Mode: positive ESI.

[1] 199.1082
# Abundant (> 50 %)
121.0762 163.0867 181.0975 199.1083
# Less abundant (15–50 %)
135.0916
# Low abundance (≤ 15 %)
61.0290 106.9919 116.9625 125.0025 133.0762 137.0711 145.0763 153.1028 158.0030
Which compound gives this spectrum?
Likely formula C9H14N2O3 ([M+H]+, ion C9H15N2O3+). (p = 0.97). It comes off at 1.1 min.
Annotated peaks: m/z 61.0290 C2H5O2+; m/z 121.0762 C7H9N2+; m/z 133.0762 C8H9N2+; m/z 135.0916 C8H11N2+; m/z 137.0711 C7H9N2O+; m/z 145.0763 C9H9N2+; m/z 153.1028 C8H13N2O+; m/z 163.0867 C9H11N2O+; m/z 181.0975 C9H13N2O2+; m/z 199.1083 precursor
Structure candidates for C9H14N2O3 [M+H]+, most likely first: 2-Methyl-3-(2',3',4'-trihydroxybutyl)pyrazine, Cc1nccnc1CC(O)C(O)CO 26%; 4-(6-methylpyrazin-2-yl)butane-1,2,3-triol, Cc1cncc(CC(O)C(O)CO)n1 22%; none of these 52%

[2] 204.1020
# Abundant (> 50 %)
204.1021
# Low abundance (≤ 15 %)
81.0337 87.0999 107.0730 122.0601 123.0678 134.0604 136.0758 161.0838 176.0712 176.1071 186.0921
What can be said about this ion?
Likely formula C12H13NO2 ([M+H]+, ion C12H14NO2+). (p = 0.87). It comes off at 0.7 min.
Annotated peaks: m/z 81.0337 C5H5O+; m/z 107.0730 C7H9N+•; m/z 122.0601 C7H8NO+; m/z 134.0604 C8H8NO+; m/z 136.0758 C8H10NO+; m/z 176.0712 C10H10NO2+; m/z 176.1071 C11H14NO+; m/z 186.0921 C12H12NO+; m/z 204.1021 precursor

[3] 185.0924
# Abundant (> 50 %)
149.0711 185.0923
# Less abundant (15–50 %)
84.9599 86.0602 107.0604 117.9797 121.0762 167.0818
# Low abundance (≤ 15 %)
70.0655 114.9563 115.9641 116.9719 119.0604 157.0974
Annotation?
Likely formula C8H12N2O3 ([M+H]+, ion C8H13N2O3+). (p = 0.95). It comes off at 0.9 min.
Annotated peaks: m/z 70.0655 C4H8N+; m/z 86.0602 C4H8NO+; m/z 107.0604 C6H7N2+; m/z 119.0604 C7H7N2+; m/z 121.0762 C7H9N2+; m/z 149.0711 C8H9N2O+; m/z 157.0974 C7H13N2O2+; m/z 167.0818 C8H11N2O2+; m/z 185.0923 precursor
Structure candidates for C8H12N2O3 [M+H]+, most likely first: 4-pyrazin-2-ylbutane-1,2,3-triol, OCC(O)C(O)Cc1cnccn1 40%; 3-[3-(hydroxymethyl)pyrazin-2-yl]propane-1,2-diol, OCc1nccnc1CC(O)CO 8%; 3-[5-(hydroxymethyl)pyrazin-2-yl]propane-1,2-diol, OCc1cnc(CC(O)CO)cn1 4%; none of these 48%

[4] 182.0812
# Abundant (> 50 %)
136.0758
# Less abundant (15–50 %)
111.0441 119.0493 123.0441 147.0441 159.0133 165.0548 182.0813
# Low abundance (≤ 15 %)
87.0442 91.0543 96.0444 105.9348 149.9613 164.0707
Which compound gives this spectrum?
Level 3: C9H11NO3 | [M+H]+ | Tyrosine or isomer | NC(Cc1ccc(O)cc1)C(=O)O. It comes off at 0.9 min.
Annotated peaks: m/z 91.0543 C7H7+; m/z 119.0493 C8H7O+; m/z 123.0441 C7H7O2+; m/z 136.0758 C8H10NO+; m/z 147.0441 C9H7O2+; m/z 165.0548 C9H9O3+; m/z 182.0813 precursor

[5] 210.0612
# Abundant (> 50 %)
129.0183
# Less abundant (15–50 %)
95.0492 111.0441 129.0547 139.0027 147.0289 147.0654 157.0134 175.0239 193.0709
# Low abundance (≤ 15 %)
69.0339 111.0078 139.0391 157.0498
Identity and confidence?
Level 2: Citric acid | C6H8O7 | [M+NH4]+ | O=C(O)CC(O)(CC(=O)O)C(=O)O Stereochemistry is not determined. It comes off at 0.7 min.
Annotated peaks: m/z 69.0339 C4H5O+; m/z 111.0078 C5H3O3+; m/z 129.0183 C5H5O4+; m/z 147.0289 C5H7O5+; m/z 157.0134 C6H5O5+; m/z 175.0239 C6H7O6+

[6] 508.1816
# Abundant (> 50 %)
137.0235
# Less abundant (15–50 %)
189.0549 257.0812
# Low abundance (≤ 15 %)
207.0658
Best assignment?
Tentative composition C24H30NO11+. This ion alone may not settle the call. (p = 0.53). It comes off at 4.7 min.
Annotated peaks: m/z 137.0235 C7H5O3+; m/z 189.0549 C11H9O3+; m/z 207.0658 C11H11O4+; m/z 257.0812 C15H13O4+

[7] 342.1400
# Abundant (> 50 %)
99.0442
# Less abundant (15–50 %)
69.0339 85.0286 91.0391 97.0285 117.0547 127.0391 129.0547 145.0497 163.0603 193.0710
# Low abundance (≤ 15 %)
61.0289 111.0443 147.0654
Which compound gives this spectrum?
Likely formula C12H20O10 ([M+NH4]+, ion C12H24NO10+). (p = 0.95). It comes off at 0.7 min.
Annotated peaks: m/z 61.0289 C2H5O2+; m/z 69.0339 C4H5O+; m/z 85.0286 C4H5O2+; m/z 91.0391 C3H7O3+; m/z 97.0285 C5H5O2+; m/z 99.0442 C5H7O2+; m/z 111.0443 C6H7O2+; m/z 117.0547 C5H9O3+; m/z 127.0391 C6H7O3+; m/z 129.0547 C6H9O3+; m/z 145.0497 C6H9O4+; m/z 147.0654 C6H11O4+; m/z 163.0603 C6H11O5+; m/z 193.0710 C7H13O6+

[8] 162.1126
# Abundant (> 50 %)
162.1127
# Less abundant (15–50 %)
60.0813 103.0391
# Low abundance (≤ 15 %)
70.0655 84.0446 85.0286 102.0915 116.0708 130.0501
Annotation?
Ion formula C7H16NO3+; adduct and structure open. (p = 1.00). It comes off at 0.7 min.
Annotated peaks: m/z 60.0813 C3H10N+; m/z 70.0655 C4H8N+; m/z 84.0446 C4H6NO+; m/z 85.0286 C4H5O2+; m/z 102.0915 C5H12NO+; m/z 103.0391 C4H7O3+; m/z 116.0708 C5H10NO2+; m/z 162.1127 precursor

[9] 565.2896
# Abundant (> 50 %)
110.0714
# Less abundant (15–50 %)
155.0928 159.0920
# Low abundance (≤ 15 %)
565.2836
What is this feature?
Ion formula C28H37N8O5+; adduct and structure open. (p = 0.95). It comes off at 4.6 min.
Annotated peaks: m/z 110.0714 C5H8N3+; m/z 155.0928 C6H11N4O+; m/z 159.0920 C10H11N2+; m/z 565.2836 precursor

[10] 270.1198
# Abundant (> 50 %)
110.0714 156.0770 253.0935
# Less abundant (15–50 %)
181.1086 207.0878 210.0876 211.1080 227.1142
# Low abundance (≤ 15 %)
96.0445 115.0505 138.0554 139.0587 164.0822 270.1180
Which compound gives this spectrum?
Likely formula C10H15N5O4 ([M+H]+, ion C10H16N5O4+). (p = 0.99). It comes off at 0.6 min.
Annotated peaks: m/z 96.0445 C5H6NO+; m/z 110.0714 C5H8N3+; m/z 115.0505 C4H7N2O2+; m/z 138.0554 C7H8NO2+; m/z 156.0770 C6H10N3O2+; m/z 164.0822 C8H10N3O+; m/z 181.1086 C8H13N4O+; m/z 207.0878 C9H11N4O2+; m/z 210.0876 C9H12N3O3+; m/z 227.1142 C9H15N4O3+; m/z 253.0935 C10H13N4O4+; m/z 270.1180 precursor
Structure candidates for C10H15N5O4 [M+H]+, most likely first: NC(=O)NCCC(=O)NC(Cc1c[nH]cn1)C(=O)O (in silico) 23%; none of these 77%

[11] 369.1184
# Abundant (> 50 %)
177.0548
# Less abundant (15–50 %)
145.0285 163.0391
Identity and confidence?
Ion formula C17H21O9+; adduct and structure open. (p = 1.00). It comes off at 4.3 min.
Annotated peaks: m/z 145.0285 C9H5O2+; m/z 163.0391 C9H7O3+; m/z 177.0548 C10H9O3+

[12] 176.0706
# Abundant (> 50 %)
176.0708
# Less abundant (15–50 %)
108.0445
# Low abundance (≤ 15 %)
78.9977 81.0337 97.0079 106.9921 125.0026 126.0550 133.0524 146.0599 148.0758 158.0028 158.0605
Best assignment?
Ion formula C10H10NO2+; adduct and structure open. (p = 1.00). It comes off at 1.3 min.
Annotated peaks: m/z 81.0337 C5H5O+; m/z 108.0445 C6H6NO+; m/z 126.0550 C6H8NO2+; m/z 146.0599 C9H8NO+; m/z 148.0758 C9H10NO+; m/z 158.0605 C10H8NO+; m/z 176.0708 precursor

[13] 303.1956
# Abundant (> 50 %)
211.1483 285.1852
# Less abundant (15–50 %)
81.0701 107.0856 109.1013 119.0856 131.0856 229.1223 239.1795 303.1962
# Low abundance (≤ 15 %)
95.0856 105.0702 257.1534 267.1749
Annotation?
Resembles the [M+H]+ spectrum of parthenolide (C=C1C(=O)OC2C1CCC(C)=CCCC1(C)OC21, m/z 249.1485); the precursor differs by +C4H6. That gives C19H26O3 ([M+H]+). Treat the relationship as a lead only. It comes off at 5.1 min.
Annotated peaks: m/z 81.0701 C6H9+; m/z 95.0856 C7H11+; m/z 105.0702 C8H9+; m/z 107.0856 C8H11+; m/z 109.1013 C8H13+; m/z 119.0856 C9H11+; m/z 131.0856 C10H11+; m/z 211.1483 C16H19+; m/z 229.1223 C15H17O2+; m/z 239.1795 C18H23+; m/z 257.1534 C17H21O2+; m/z 267.1749 C19H23O+; m/z 285.1852 C19H25O2+; m/z 303.1962 precursor

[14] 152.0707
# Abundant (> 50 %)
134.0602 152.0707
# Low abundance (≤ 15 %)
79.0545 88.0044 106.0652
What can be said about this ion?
Likely formula C8H9NO2 ([M+H]+, ion C8H10NO2+). (p = 0.81). It comes off at 4.1 min.
Annotated peaks: m/z 79.0545 C6H7+; m/z 106.0652 C7H8N+; m/z 134.0602 C8H8NO+; m/z 152.0707 precursor

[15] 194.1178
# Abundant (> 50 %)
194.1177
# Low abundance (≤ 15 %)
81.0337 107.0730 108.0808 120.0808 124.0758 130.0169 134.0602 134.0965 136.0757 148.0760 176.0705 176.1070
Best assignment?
Ion formula C11H16NO2+; adduct and structure open. (p = 0.98). It comes off at 0.6 min.
Annotated peaks: m/z 81.0337 C5H5O+; m/z 107.0730 C7H9N+•; m/z 108.0808 C7H10N+; m/z 120.0808 C8H10N+; m/z 124.0758 C7H10NO+; m/z 134.0602 C8H8NO+; m/z 134.0965 C9H12N+; m/z 136.0757 C8H10NO+; m/z 148.0760 C9H10NO+; m/z 176.1070 C11H14NO+; m/z 194.1177 precursor

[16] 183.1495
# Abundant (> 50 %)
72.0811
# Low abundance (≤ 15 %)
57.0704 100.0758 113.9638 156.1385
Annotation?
Ion formula C10H19N2O+; adduct and structure open. (p = 1.00). It comes off at 5.6 min.
Annotated peaks: m/z 57.0704 C4H9+; m/z 72.0811 C4H10N+; m/z 100.0758 C5H10NO+; m/z 156.1385 C9H18NO+

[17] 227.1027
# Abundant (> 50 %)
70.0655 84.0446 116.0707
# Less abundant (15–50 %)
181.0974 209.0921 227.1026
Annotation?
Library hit: PyroGlu-Pro; C10H14N2O4; [M+H]+; O=C1CCC(C(=O)N2CCCC2C(=O)O)N1. It comes off at 1.3 min.
Annotated peaks: m/z 70.0655 C4H8N+ pyrrolinium (proline/pyrrolidine immonium); m/z 84.0446 C4H6NO+ from *C1CCC(=O)N1; m/z 116.0707 C5H10NO2+; m/z 181.0974 C9H13N2O2+; m/z 209.0921 C10H13N2O3+; m/z 227.1026 precursor

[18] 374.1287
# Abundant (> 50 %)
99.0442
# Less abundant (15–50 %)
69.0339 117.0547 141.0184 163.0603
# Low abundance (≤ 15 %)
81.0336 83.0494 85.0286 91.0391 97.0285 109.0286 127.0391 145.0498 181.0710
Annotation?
Ion formula C12H24NO12+; adduct and structure open. (p = 0.91). It comes off at 0.7 min.
Annotated peaks: m/z 69.0339 C4H5O+; m/z 81.0336 C5H5O+; m/z 83.0494 C5H7O+; m/z 85.0286 C4H5O2+; m/z 91.0391 C3H7O3+; m/z 97.0285 C5H5O2+; m/z 99.0442 C5H7O2+; m/z 109.0286 C6H5O2+; m/z 117.0547 C5H9O3+; m/z 127.0391 C6H7O3+; m/z 141.0184 C6H5O4+; m/z 145.0498 C6H9O4+; m/z 163.0603 C6H11O5+; m/z 181.0710 C6H13O6+

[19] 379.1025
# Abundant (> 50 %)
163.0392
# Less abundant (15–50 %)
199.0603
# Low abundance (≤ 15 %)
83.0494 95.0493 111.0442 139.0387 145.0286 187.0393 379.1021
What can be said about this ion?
Ion formula C18H19O9+; adduct and structure open. (p = 0.99). It comes off at 4.4 min.
Annotated peaks: m/z 83.0494 C5H7O+; m/z 95.0493 C6H7O+; m/z 111.0442 C6H7O2+; m/z 139.0387 C7H7O3+; m/z 145.0286 C9H5O2+; m/z 163.0392 C9H7O3+; m/z 187.0393 C11H7O3+; m/z 199.0603 C9H11O5+; m/z 379.1021 precursor
Structure candidates for C18H20O10 [M+H-H2O]+, most likely first: CC(=O)OC1CC(O)(C(=O)O)CC(OC(=O)C=Cc2ccc(O)c(O)c2)C1O 23%; CC(=O)OC1C(O)CC(O)(C(=O)O)CC1OC(=O)C=Cc1ccc(O)c(O)c1 20%; none of these 57%

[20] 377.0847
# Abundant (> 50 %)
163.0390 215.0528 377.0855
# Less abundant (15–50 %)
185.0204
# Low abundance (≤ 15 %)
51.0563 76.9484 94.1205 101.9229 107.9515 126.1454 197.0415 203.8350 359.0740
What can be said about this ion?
Neutral formula C16H18O9 ([M+Na]+); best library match Chlorogenic Acid, SMILES O=C(C=Cc1ccc(O)c(O)c1)OC1CC(O)(C(=O)O)CC(O)C1O. It comes off at 2.2 min.
Annotated peaks: m/z 163.0390 C9H7O3+ caffeoyl acylium; m/z 185.0204 C9H6NaO3+; m/z 197.0415 C7H10NaO5+; m/z 215.0528 C7H12NaO6+; m/z 359.0740 C16H16NaO8+; m/z 377.0855 precursor

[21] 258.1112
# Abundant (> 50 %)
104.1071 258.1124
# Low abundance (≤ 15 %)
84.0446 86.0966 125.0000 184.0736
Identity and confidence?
Level 2: Glycero-3-phosphocholine | C8H21NO6P | [M]+ | C[N+](C)(C)CCOP(=O)(O)OCC(O)CO. It comes off at 0.6 min.
Annotated peaks: m/z 86.0966 C5H12N+; m/z 104.1071 C5H14NO+; m/z 125.0000 C2H6O4P+; m/z 184.0736 C5H15NO4P+; m/z 258.1124 precursor

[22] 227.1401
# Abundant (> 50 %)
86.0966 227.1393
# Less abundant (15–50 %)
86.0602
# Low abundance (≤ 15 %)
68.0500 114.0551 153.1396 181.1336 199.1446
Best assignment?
Likely formula C11H18N2O3 ([M+H]+, ion C11H19N2O3+). Likely class: Carboxylic acids and derivatives. (p = 0.95). It comes off at 3.3 min.
Annotated peaks: m/z 68.0500 C4H6N+; m/z 86.0602 C4H8NO+; m/z 86.0966 C5H12N+; m/z 114.0551 C5H8NO2+; m/z 153.1396 C9H17N2+; m/z 181.1336 C10H17N2O+; m/z 199.1446 C10H19N2O2+; m/z 227.1393 precursor
Structure candidates for C11H18N2O3 [M+H]+, most likely first: CC(C)CC1NC(=O)C2C(O)CCN2C1=O 27%; cyclo(L-Leu-L-4-Hyp), CC(C)CC1NC(=O)C2CC(O)CN2C1=O 12%; cyclo(2-Hydroxy-Pro-Leu), CC(C)CC1NC(=O)C2(O)CCCN2C1=O 9%; CCC(C)C1NC(=O)C2C(O)CCN2C1=O 6%; CC(C)CC1N=C(O)C2CCC(O)N2C1=O 6%; none of these 40%

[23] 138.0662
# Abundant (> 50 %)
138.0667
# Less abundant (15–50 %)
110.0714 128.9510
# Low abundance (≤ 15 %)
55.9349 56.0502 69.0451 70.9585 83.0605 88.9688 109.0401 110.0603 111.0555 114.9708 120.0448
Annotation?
Ion formula C6H8N3O+; adduct and structure open. (p = 1.00). It comes off at 3.1 min.
Annotated peaks: m/z 56.0502 C3H6N+; m/z 69.0451 C3H5N2+; m/z 83.0605 C4H7N2+; m/z 109.0401 C5H5N2O+; m/z 110.0714 C5H8N3+; m/z 111.0555 C5H7N2O+; m/z 138.0667 precursor

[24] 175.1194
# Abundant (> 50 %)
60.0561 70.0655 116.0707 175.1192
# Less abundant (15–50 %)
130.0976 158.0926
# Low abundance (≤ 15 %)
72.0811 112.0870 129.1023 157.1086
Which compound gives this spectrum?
C6H14N4O2, seen as [M+H]+. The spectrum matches Arginine, N=C(N)NCCCC(N)C(=O)O (MSI level 2). It comes off at 0.7 min.
Annotated peaks: m/z 70.0655 C4H8N+; m/z 72.0811 C4H10N+; m/z 112.0870 C5H10N3+; m/z 116.0707 C5H10NO2+ from *CCCC(N)C(=O)O; m/z 130.0976 C5H12N3O+; m/z 157.1086 C6H13N4O+; m/z 158.0926 C6H12N3O2+; m/z 175.1192 precursor

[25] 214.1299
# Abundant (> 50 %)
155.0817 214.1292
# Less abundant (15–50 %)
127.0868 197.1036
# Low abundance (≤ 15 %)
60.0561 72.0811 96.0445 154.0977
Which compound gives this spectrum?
Likely formula C8H15N5O2 ([M+H]+, ion C8H16N5O2+). Likely class: Carboxylic acids and derivatives. (p = 0.98). It comes off at 0.6 min.
Annotated peaks: m/z 72.0811 C4H10N+; m/z 96.0445 C5H6NO+; m/z 127.0868 C6H11N2O+; m/z 154.0977 C7H12N3O+; m/z 155.0817 C7H11N2O2+; m/z 197.1036 C8H13N4O2+; m/z 214.1292 precursor
Structure candidates for C8H15N5O2 [M+H]+, most likely first: 2-[3-[(2S)-3,6-dioxopiperazin-2-yl]propyl]guanidine, NC(N)=NCCCC1NC(=O)CNC1=O 43%; CC1(C)C(=O)NC(=O)N1CCN=C(N)N 3%; CN1C(=O)CNC(=O)C1CCN=C(N)N (in silico) 3%; none of these 51%

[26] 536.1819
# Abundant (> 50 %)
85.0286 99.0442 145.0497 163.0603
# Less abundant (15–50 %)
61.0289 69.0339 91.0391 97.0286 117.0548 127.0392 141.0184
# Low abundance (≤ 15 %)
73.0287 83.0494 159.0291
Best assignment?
Likely formula C18H30O17 ([M+NH4]+, ion C18H34NO17+). (p = 0.99). It comes off at 0.7 min.
Annotated peaks: m/z 61.0289 C2H5O2+; m/z 69.0339 C4H5O+; m/z 73.0287 C3H5O2+; m/z 83.0494 C5H7O+; m/z 85.0286 C4H5O2+; m/z 91.0391 C3H7O3+; m/z 97.0286 C5H5O2+; m/z 99.0442 C5H7O2+; m/z 117.0548 C5H9O3+; m/z 127.0392 C6H7O3+; m/z 141.0184 C6H5O4+; m/z 145.0497 C6H9O4+; m/z 159.0291 C6H7O5+; m/z 163.0603 C6H11O5+

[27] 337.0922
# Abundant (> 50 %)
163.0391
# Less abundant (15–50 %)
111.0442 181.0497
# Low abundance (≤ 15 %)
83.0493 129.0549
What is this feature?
Ion formula C16H17O8+; adduct and structure open. (p = 1.00). It comes off at 4.0 min.
Annotated peaks: m/z 83.0493 C5H7O+; m/z 111.0442 C6H7O2+; m/z 129.0549 C6H9O3+; m/z 163.0391 C9H7O3+; m/z 181.0497 C9H9O4+

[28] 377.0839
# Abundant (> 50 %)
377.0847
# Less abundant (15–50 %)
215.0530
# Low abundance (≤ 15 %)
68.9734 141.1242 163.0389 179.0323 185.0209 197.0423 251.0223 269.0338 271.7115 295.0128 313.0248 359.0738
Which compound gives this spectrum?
C16H18O9, [M+Na]+: Chlorogenic Acid or an isomer (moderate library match). O=C(C=Cc1ccc(O)c(O)c1)OC1CC(O)(C(=O)O)CC(O)C1O. It comes off at 3.5 min.
Annotated peaks: m/z 163.0389 C9H7O3+; m/z 179.0323 C7H8NaO4+; m/z 185.0209 C9H6NaO3+; m/z 197.0423 C7H10NaO5+; m/z 215.0530 C7H12NaO6+; m/z 359.0738 C16H16NaO8+; m/z 377.0847 precursor

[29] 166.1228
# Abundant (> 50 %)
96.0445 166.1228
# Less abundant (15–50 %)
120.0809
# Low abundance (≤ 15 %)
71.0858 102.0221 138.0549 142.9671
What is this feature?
Ion formula C10H16NO+; adduct and structure open. (p = 0.99). It comes off at 1.6 min.
Annotated peaks: m/z 71.0858 C5H11+; m/z 96.0445 C5H6NO+; m/z 120.0809 C8H10N+; m/z 166.1228 precursor

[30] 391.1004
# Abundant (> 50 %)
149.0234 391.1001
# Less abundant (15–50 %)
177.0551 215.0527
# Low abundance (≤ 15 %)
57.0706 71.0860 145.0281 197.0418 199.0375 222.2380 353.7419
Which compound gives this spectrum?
C17H20O9, [M+Na]+: 3-O-Feruloylquinic acid or an isomer (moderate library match). COc1cc(C=CC(=O)OC2CC(O)(C(=O)O)CC(O)C2O)ccc1O. It comes off at 4.5 min.
Annotated peaks: m/z 57.0706 C4H9+; m/z 71.0860 C5H11+; m/z 145.0281 C9H5O2+; m/z 149.0234 C8H5O3+; m/z 177.0551 C10H9O3+; m/z 197.0418 C7H10NaO5+; m/z 199.0375 C10H8NaO3+; m/z 215.0527 C7H12NaO6+; m/z 391.1001 precursor

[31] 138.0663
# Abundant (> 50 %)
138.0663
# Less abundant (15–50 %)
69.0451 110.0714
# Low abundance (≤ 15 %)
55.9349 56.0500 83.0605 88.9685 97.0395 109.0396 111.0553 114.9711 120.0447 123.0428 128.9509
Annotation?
Ion formula C6H8N3O+; adduct and structure open. (p = 1.00). It comes off at 3.4 min.
Annotated peaks: m/z 56.0500 C3H6N+; m/z 69.0451 C3H5N2+; m/z 83.0605 C4H7N2+; m/z 97.0395 C4H5N2O+; m/z 109.0396 C5H5N2O+; m/z 110.0714 C5H8N3+; m/z 111.0553 C5H7N2O+; m/z 123.0428 C5H5N3O+•; m/z 138.0663 precursor

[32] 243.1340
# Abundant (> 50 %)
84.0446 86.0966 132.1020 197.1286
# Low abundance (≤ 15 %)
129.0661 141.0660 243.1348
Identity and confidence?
Likely formula C11H18N2O4 ([M+H]+, ion C11H19N2O4+). (p = 0.83). It comes off at 3.8 min.
Annotated peaks: m/z 84.0446 C4H6NO+; m/z 86.0966 C5H12N+; m/z 129.0661 C5H9N2O2+; m/z 132.1020 C6H14NO2+; m/z 141.0660 C6H9N2O2+; m/z 197.1286 C10H17N2O2+; m/z 243.1348 precursor
Structure candidates for C11H18N2O4 [M+H]+, most likely first: 3-(5-butan-2-yl-3,6-dioxopiperazin-2-yl)propanoic acid, CCC(C)C1NC(=O)C(CCC(=O)O)NC1=O 7%; PyroglutamylIsoleucine, CCC(C)C(NC(=O)C1CCC(=O)N1)C(=O)O 6%; Pyroglutamylleucine, CC(C)CC(NC(=O)C1CCC(=O)N1)C(=O)O 5%; none of these 82%

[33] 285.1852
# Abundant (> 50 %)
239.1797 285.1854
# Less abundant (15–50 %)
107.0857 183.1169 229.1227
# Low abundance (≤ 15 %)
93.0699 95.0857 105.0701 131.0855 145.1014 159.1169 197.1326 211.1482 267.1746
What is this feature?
Ion formula C19H25O2+; adduct and structure open. (p = 1.00). It comes off at 5.1 min.
Annotated peaks: m/z 93.0699 C7H9+; m/z 95.0857 C7H11+; m/z 105.0701 C8H9+; m/z 107.0857 C8H11+; m/z 131.0855 C10H11+; m/z 145.1014 C11H13+; m/z 159.1169 C12H15+; m/z 183.1169 C14H15+; m/z 197.1326 C15H17+; m/z 211.1482 C16H19+; m/z 229.1227 C15H17O2+; m/z 239.1797 C18H23+; m/z 267.1746 C19H23O+; m/z 285.1854 precursor

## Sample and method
Species: Paenibacillus polymyxa
Mass spectrometer: Q Exactive
Time: 8 days
Method: C18 positive mode Q Exactive
Treatment: inoculated with Paenibacillus
Material: spent coffee grounds
Extract: methanol-water 1:1
Data set: Paenibacillus in spent coffee grounds
